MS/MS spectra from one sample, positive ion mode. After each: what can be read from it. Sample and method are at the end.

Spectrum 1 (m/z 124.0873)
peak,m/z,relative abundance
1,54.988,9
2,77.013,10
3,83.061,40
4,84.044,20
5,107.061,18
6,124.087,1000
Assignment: Ion formula C6H10N3+; adduct and structure open. RT 428 s.
Annotated peaks: 124.087: C6H10N3+ precursor | 107.061: C6H7N2+ loss of NH3 | 83.061: C4H7N2+ loss of C2H3N

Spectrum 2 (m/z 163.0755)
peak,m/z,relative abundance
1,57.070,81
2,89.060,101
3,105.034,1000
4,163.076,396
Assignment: Ion formula C10H11O2+; adduct and structure open. RT 414 s.
Annotated peaks: 163.076: C10H11O2+ precursor | 105.034: C7H5O+ loss of C3H6O

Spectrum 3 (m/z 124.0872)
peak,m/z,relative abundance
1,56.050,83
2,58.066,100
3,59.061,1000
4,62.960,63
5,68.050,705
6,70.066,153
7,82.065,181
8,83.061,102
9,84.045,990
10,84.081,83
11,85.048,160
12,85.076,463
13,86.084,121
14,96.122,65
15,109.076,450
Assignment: Ion formula C6H10N3+; adduct and structure open. RT 454 s.
Annotated peaks: 85.076: C4H9N2+ loss of C2HN | 84.081: C5H10N+ loss of CN2 | 83.061: C4H7N2+ loss of C2H3N | 82.065: C5H8N+ loss of CH2N2 | 70.066: C4H8N+ loss of C2H2N2 | 68.050: C4H6N+ loss of C2H4N2 | 59.061: C2H7N2+ loss of C4H3N | 58.066: C3H8N+ loss of C3H2N2 | 56.050: C3H6N+ loss of C3H4N2

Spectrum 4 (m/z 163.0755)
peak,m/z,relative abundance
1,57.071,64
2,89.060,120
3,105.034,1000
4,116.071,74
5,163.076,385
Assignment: Ion formula C10H11O2+; adduct and structure open. RT 395 s.
Ranked candidates for C10H10O2 [M+H]+: Benzoylacetone, CC(=O)CC(=O)c1ccccc1 (48%) | Allyl benzoate, C=CCOC(=O)c1ccccc1 (10%) | not listed (42%)
Annotated peaks: 163.076: C10H11O2+ precursor | 105.034: C7H5O+ loss of C3H6O

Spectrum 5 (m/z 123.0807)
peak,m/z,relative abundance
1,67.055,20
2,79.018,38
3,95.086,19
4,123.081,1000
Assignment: Likely formula C8H10O ([M+H]+, ion C8H11O+). RT 375 s.
Ranked candidates for C8H10O [M+H]+: 2-Phenylethanol, OCCc1ccccc1 (43%) | 4-Methylbenzyl alcohol, Cc1ccc(CO)cc1 (20%) | 2-Methylbenzyl alcohol, Cc1ccccc1CO (8%) | not listed (29%)
Annotated peaks: 123.081: C8H11O+ precursor | 95.086: C7H11+ loss of CO | 79.018: C5H3O+ loss of C3H8 | 67.055: C5H7+ loss of C3H4O

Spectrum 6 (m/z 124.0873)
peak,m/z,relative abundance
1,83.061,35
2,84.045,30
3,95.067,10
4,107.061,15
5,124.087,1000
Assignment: Ion formula C6H10N3+; adduct and structure open. RT 402 s.
Annotated peaks: 124.087: C6H10N3+ precursor | 107.061: C6H7N2+ loss of NH3 | 83.061: C4H7N2+ loss of C2H3N

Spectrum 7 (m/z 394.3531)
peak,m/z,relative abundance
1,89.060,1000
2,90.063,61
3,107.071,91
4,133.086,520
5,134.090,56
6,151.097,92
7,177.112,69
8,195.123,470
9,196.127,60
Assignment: Likely formula C21H44O5 ([M+NH4]+, ion C21H48NO5+). Likely class: Organooxygen compounds. RT 406 s.
Ranked candidates for C21H44O5 [M+NH4]+: 2-[2-[2-(2-tridecoxyethoxy)ethoxy]ethoxy]ethanol, CCCCCCCCCCCCCOCCOCCOCCOCCO (13%) | 2-[2-[2-(2-tridecan-7-yloxyethoxy)ethoxy]ethoxy]ethanol, CCCCCCC(CCCCCC)OCCOCCOCCOCCO (6%) | CCCCCCCCCCCC(C)OCCOCCOCCOCCO (in silico) (4%) | not listed (77%)
Annotated peaks: 195.123: C8H19O5+ | 151.097: C6H15O4+ | 107.071: C4H11O3+

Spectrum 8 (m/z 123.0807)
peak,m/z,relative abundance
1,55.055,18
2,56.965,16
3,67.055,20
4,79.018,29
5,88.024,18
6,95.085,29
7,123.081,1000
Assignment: Likely formula C8H10O ([M+H]+, ion C8H11O+). RT 380 s.
Ranked candidates for C8H10O [M+H]+: 2-Phenylethanol, OCCc1ccccc1 (34%) | 4-methylcyclohexa-1,3-diene-1-carbaldehyde, CC1=CC=C(C=O)CC1 (5%) | 7-methylbicyclo[3.2.0]hept-3-en-6-one, CC1C(=O)C2C=CCC12 (5%) | not listed (56%)
Annotated peaks: 123.081: C8H11O+ precursor | 95.085: C7H11+ loss of CO | 79.018: C5H3O+ loss of C3H8 | 67.055: C5H7+ loss of C3H4O | 55.055: C4H7+ loss of C4H4O

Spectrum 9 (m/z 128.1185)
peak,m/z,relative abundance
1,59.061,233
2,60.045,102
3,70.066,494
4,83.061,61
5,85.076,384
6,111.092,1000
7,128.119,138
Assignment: Ion formula C6H14N3+; adduct and structure open. RT 455 s.
Ranked candidates for C6H13N3 [M+H]+: 2-(2-methyl-4,5-dihydroimidazol-1-yl)ethanamine, CC1=NCCN1CCN (10%) | not listed (90%)
Annotated peaks: 128.119: C6H14N3+ precursor | 111.092: C6H11N2+ loss of NH3 | 85.076: C4H9N2+ loss of C2H5N | 83.061: C4H7N2+ loss of C2H7N | 70.066: C4H8N+ loss of C2H6N2 | 59.061: C2H7N2+ loss of C4H7N

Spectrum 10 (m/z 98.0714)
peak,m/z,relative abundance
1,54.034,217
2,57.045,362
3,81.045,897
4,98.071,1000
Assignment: Ion formula C4H8N3+; adduct and structure open. RT 459 s.
Annotated peaks: 98.071: C4H8N3+ precursor | 81.045: C4H5N2+ loss of NH3 | 57.045: C2H5N2+ loss of C2H3N | 54.034: C3H4N+ loss of CH4N2

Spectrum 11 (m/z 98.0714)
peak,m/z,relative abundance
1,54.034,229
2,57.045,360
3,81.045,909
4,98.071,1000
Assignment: Ion formula C4H8N3+; adduct and structure open. RT 454 s.
Annotated peaks: 98.071: C4H8N3+ precursor | 81.045: C4H5N2+ loss of NH3 | 57.045: C2H5N2+ loss of C2H3N | 54.034: C3H4N+ loss of CH4N2

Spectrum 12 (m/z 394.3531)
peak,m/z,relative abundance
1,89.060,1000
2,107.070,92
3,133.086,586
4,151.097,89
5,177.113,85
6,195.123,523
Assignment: Likely formula C21H44O5 ([M+NH4]+, ion C21H48NO5+). RT 405 s.
Ranked candidates for C21H44O5 [M+NH4]+: 2-[2-[2-(2-tridecoxyethoxy)ethoxy]ethoxy]ethanol, CCCCCCCCCCCCCOCCOCCOCCOCCO (13%) | 2-[2-[2-(2-tridecan-7-yloxyethoxy)ethoxy]ethoxy]ethanol, CCCCCCC(CCCCCC)OCCOCCOCCOCCO (6%) | CCCCCCCCCCCC(C)OCCOCCOCCOCCO (in silico) (4%) | not listed (77%)
Annotated peaks: 195.123: C8H19O5+ | 151.097: C6H15O4+ | 107.070: C4H11O3+

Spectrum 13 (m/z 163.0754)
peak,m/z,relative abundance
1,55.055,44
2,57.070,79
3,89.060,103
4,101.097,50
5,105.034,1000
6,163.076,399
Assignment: Ion formula C10H11O2+; adduct and structure open. RT 425 s.
Annotated peaks: 163.076: C10H11O2+ precursor | 105.034: C7H5O+ loss of C3H6O | 55.055: C4H7+

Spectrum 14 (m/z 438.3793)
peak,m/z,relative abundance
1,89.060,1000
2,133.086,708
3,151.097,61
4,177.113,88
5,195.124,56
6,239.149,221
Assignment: Likely formula C23H48O6 ([M+NH4]+, ion C23H52NO6+). RT 404 s.
Ranked candidates for C23H48O6 [M+NH4]+: 2-[2-[2-[2-(2-tridecoxyethoxy)ethoxy]ethoxy]ethoxy]ethanol, CCCCCCCCCCCCCOCCOCCOCCOCCOCCO (13%) | CCCCCCCCCCCC(C)OCCOCCOCCOCCOCCO (in silico) (8%) | CCCCCCCC(CCCCC)OCCOCCOCCOCCOCCO (3%) | not listed (76%)
Annotated peaks: 239.149: C10H23O6+ | 195.124: C8H19O5+ | 151.097: C6H15O4+

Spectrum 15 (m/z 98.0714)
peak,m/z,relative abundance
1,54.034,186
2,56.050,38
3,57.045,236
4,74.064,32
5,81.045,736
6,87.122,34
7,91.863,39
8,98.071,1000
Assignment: Ion formula C4H8N3+; adduct and structure open. RT 449 s.
Annotated peaks: 98.071: C4H8N3+ precursor | 81.045: C4H5N2+ loss of NH3 | 57.045: C2H5N2+ loss of C2H3N | 56.050: C3H6N+ loss of CH2N2 | 54.034: C3H4N+ loss of CH4N2

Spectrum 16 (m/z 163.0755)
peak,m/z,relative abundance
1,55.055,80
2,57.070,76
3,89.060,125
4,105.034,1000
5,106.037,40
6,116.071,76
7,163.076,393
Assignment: Ion formula C10H11O2+; adduct and structure open. RT 407 s.
Annotated peaks: 163.076: C10H11O2+ precursor | 105.034: C7H5O+ loss of C3H6O | 55.055: C4H7+

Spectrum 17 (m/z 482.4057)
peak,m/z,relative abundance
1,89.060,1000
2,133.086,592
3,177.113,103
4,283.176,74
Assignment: Likely formula C25H52O7 ([M+NH4]+, ion C25H56NO7+). Likely class: Organooxygen compounds. RT 403 s.
Ranked candidates for C25H52O7 [M+NH4]+: CCCCCCCCCCCCCOCCOCCOCCOCCOCCOCCO (28%) | CCCCCCCCCCCC(C)OCCOCCOCCOCCOCCOCCO (in silico) (6%) | not listed (66%)
Annotated peaks: 283.176: C12H27O7+

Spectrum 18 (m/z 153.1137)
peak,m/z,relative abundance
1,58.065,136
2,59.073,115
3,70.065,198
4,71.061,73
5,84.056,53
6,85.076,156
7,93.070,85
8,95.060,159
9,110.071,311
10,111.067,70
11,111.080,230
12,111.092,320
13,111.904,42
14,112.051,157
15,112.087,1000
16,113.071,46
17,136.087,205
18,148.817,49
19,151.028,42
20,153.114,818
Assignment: Ion formula C7H13N4+; adduct and structure open. RT 456 s.
Annotated peaks: 153.114: C7H13N4+ precursor | 136.087: C7H10N3+ loss of NH3 | 112.087: C5H10N3+ loss of C2H3N | 111.092: C6H11N2+ loss of CH2N2 | 111.067: C4H7N4+ loss of C3H6 | 110.071: C5H8N3+ loss of C2H5N | 95.060: C5H7N2+ loss of C2H6N2 | 85.076: C4H9N2+ loss of C3H4N2 | 84.056: C3H6N3+ loss of C4H7N | 71.061: C3H7N2+ loss of C4H6N2 | 70.065: C4H8N+ loss of C3H5N3 | 58.065: C3H8N+ loss of C4H5N3

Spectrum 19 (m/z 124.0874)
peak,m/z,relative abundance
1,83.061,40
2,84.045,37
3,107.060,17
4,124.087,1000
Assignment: Ion formula C6H10N3+; adduct and structure open. RT 412 s.
Annotated peaks: 124.087: C6H10N3+ precursor | 107.060: C6H7N2+ loss of NH3 | 83.061: C4H7N2+ loss of C2H3N

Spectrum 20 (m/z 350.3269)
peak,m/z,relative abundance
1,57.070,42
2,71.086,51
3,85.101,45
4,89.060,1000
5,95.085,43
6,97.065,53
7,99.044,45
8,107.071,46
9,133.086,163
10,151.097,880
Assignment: Likely formula C19H40O4 ([M+NH4]+, ion C19H44NO4+). Likely class: Organooxygen compounds. RT 411 s.
Ranked candidates for C19H40O4 [M+NH4]+: 2-[2-(2-tridecoxyethoxy)ethoxy]ethanol, CCCCCCCCCCCCCOCCOCCOCCO (50%) | 2-[2-(2-tridecan-2-yloxyethoxy)ethoxy]ethanol, CCCCCCCCCCCC(C)OCCOCCOCCO (9%) | not listed (41%)
Annotated peaks: 151.097: C6H15O4+ | 107.071: C4H11O3+ | 99.044: C5H7O2+ | 97.065: C6H9O+ | 95.085: C7H11+ | 85.101: C6H13+ | 71.086: C5H11+ | 57.070: C4H9+

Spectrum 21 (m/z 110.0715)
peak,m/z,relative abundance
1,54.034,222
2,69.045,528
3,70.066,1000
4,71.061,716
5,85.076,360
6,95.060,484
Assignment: Ion formula C5H8N3+; adduct and structure open. RT 456 s.
Annotated peaks: 71.061: C3H7N2+ loss of C2HN | 70.066: C4H8N+ loss of CN2 | 69.045: C3H5N2+ loss of C2H3N | 54.034: C3H4N+ loss of C2H4N2

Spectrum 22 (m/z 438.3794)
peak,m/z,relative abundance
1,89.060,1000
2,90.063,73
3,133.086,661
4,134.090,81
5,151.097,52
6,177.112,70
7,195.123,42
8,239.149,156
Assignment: Likely formula C23H48O6 ([M+NH4]+, ion C23H52NO6+). RT 405 s.
Ranked candidates for C23H48O6 [M+NH4]+: 2-[2-[2-[2-(2-tridecoxyethoxy)ethoxy]ethoxy]ethoxy]ethanol, CCCCCCCCCCCCCOCCOCCOCCOCCOCCO (13%) | CCCCCCCCCCCC(C)OCCOCCOCCOCCOCCO (in silico) (8%) | CCCCCCCC(CCCCC)OCCOCCOCCOCCOCCO (3%) | not listed (76%)
Annotated peaks: 239.149: C10H23O6+ | 195.123: C8H19O5+ | 151.097: C6H15O4+

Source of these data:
Sample origin: Homo sapiens
Mass spectrometer: Q Exactive
Study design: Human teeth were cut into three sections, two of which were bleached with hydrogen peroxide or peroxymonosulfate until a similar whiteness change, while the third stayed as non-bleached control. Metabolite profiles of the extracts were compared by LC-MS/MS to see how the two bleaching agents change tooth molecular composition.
Sample metadata: material: tooth crown (enamel and dentin); treatment: no bleaching (control); method: C18 LC-MS/MS positive mode DDA, Q Exactive
Project: phase 3 300 human teeth samples
Keywords: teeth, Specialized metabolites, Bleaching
